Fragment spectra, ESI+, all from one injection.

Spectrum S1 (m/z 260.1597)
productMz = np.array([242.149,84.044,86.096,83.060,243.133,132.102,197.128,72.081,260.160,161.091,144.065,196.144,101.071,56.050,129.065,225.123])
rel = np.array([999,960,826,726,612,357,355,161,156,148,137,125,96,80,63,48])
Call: Ion C11H22N3O4+, likely [M+H]+ of C11H21N3O4; structure open. Class: Carboxylic acids and derivatives. (p = 0.97). Retention 34 s.
Candidates for C11H21N3O4 [M+H]+, with the chance of each: Gln-Ile, CCC(C)C(NC(=O)C(N)CCC(N)=O)C(=O)O (0.10) | Gln-Leu, CC(C)CC(NC(=O)C(N)CCC(N)=O)C(=O)O (0.06) | none of these (0.84)
Fragment ions: m/z 56.050 C3H6N+ | m/z 72.081 C4H10N+ | m/z 83.060 C4H7N2+ | m/z 84.044 C4H6NO+ | m/z 86.096 C5H12N+ | m/z 101.071 C4H9N2O+ | m/z 129.065 C5H9N2O2+ | m/z 132.102 C6H14NO2+ | m/z 144.065 C6H10NO3+ | m/z 161.091 C6H13N2O3+ | m/z 196.144 C10H18N3O+ | m/z 197.128 C10H17N2O2+ | m/z 225.123 C11H17N2O3+ | m/z 242.149 C11H20N3O3+ | m/z 243.133 C11H19N2O4+ | m/z 260.160 C11H22N3O4+ (precursor)

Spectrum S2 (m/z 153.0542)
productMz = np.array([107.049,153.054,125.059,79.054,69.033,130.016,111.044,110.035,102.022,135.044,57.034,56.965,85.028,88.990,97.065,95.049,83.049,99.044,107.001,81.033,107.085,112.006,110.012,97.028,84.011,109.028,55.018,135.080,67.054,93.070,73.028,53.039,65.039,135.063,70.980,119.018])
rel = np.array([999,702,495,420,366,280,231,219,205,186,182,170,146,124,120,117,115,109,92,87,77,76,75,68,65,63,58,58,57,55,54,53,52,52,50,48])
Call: Ion formula C8H9O3+; adduct and structure open. (p = 1.00). Retention 35 s.
Fragment ions: m/z 53.039 C4H5+ | m/z 55.018 C3H3O+ | m/z 57.034 C3H5O+ | m/z 65.039 C5H5+ | m/z 67.054 C5H7+ | m/z 69.033 C4H5O+ | m/z 73.028 C3H5O2+ | m/z 79.054 C6H7+ | m/z 81.033 C5H5O+ | m/z 83.049 C5H7O+ | m/z 85.028 C4H5O2+ | m/z 95.049 C6H7O+ | m/z 97.028 C5H5O2+ | m/z 97.065 C6H9O+ | m/z 99.044 C5H7O2+ | m/z 107.049 C7H7O+ | m/z 109.028 C6H5O2+ | m/z 111.044 C6H7O2+ | m/z 125.059 C7H9O2+ | m/z 135.044 C8H7O2+ | m/z 153.054 C8H9O3+ (precursor)

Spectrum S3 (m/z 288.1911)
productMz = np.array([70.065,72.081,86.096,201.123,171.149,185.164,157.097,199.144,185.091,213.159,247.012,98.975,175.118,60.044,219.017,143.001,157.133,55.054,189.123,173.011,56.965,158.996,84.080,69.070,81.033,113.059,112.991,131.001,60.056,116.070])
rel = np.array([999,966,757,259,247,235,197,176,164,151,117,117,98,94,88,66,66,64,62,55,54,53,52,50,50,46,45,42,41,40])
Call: Ion C13H26N3O4+, likely [M+H]+ of C13H25N3O4; structure open. (p = 0.97). Retention 33 s.
Fragment ions: m/z 55.054 C4H7+ | m/z 60.044 C2H6NO+ | m/z 69.070 C5H9+ | m/z 70.065 C4H8N+ | m/z 72.081 C4H10N+ | m/z 81.033 C5H5O+ | m/z 84.080 C5H10N+ | m/z 86.096 C5H12N+ | m/z 113.059 C6H9O2+ | m/z 116.070 C5H10NO2+ | m/z 157.097 C7H13N2O2+ | m/z 157.133 C8H17N2O+ | m/z 171.149 C9H19N2O+ | m/z 185.091 C8H13N2O3+ | m/z 185.164 C10H21N2O+ | m/z 189.123 C8H17N2O3+ | m/z 199.144 C10H19N2O2+ | m/z 201.123 C9H17N2O3+ | m/z 213.159 C11H21N2O2+

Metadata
Organism or sample type: Mus musculus
Mass spectrometer: Q Exactive
Run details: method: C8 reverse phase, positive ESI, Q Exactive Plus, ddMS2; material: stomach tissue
Dataset: Mice GIMap Stomach Positive
Accession: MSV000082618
